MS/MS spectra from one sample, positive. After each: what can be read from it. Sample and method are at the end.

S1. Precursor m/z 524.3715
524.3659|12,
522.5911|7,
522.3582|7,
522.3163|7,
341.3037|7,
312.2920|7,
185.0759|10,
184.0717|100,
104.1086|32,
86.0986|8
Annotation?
C26H54NO7P, [M+H]+: LPC 18:0 or an isomer (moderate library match). The isomer LPC 18:0 or its isomer PC O-18:0 fits about as well. Compound class: lysophosphatidylcholine. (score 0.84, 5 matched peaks). RT 7.9 min.
Peak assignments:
  m/z 524.3659 C26H55NO7P+ (precursor)
  m/z 341.3037 C21H41O3+
  m/z 184.0717 C5H15NO4P+
  m/z 104.1086 C5H14NO+

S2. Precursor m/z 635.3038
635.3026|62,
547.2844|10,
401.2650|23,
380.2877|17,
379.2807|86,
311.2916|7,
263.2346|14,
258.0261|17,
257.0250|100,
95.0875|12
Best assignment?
Unknown. RT 8.8 min.

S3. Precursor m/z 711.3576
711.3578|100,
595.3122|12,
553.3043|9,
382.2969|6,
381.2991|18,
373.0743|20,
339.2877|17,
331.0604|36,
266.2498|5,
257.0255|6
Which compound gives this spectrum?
Unassigned. RT 9.0 min.

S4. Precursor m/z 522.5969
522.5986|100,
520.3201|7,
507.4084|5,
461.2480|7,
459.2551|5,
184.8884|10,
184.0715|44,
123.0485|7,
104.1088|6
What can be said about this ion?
No confident match or formula. RT 9.5 min.

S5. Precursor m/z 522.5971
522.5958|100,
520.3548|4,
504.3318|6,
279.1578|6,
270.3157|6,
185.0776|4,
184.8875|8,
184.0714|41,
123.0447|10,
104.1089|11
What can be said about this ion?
Not annotated. RT 9.6 min.

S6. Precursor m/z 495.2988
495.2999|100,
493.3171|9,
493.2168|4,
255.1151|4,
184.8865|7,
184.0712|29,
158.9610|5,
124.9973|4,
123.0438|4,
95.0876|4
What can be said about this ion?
Unassigned. RT 9.9 min.

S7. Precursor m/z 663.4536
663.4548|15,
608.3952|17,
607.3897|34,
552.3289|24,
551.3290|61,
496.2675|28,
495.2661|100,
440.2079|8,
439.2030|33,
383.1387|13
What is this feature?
C42H63O4P, seen as [M+H]+. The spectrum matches Tris(2,4-di-tert-butylphenyl)phosphate, CC(C)(C)c1ccc(OP(=O)(Oc2ccc(C(C)(C)C)cc2C(C)(C)C)Oc2ccc(C(C)(C)C)cc2C(C)(C)C)c(C(C)(C)C)c1 (MSI level 2). Regioisomers cannot be ruled out by MS2. Belongs to Organic acids and derivatives / Organic phosphoric acids and derivatives. RT 12.1 min.
Peak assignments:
  m/z 663.4548 C42H64O4P+ (precursor)
  m/z 607.3897 C38H56O4P+
  m/z 551.3290 C34H48O4P+
  m/z 495.2661 C30H40O4P+
  m/z 439.2030 C26H32O4P+
  m/z 383.1387 C22H24O4P+

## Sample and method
Source given for the study: food metagenome
Acquired on: maXis
Method: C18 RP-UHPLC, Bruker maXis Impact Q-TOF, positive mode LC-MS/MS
Extract: ethanol
Material: food and beverage
Title: Global Foodomics dataset 3500
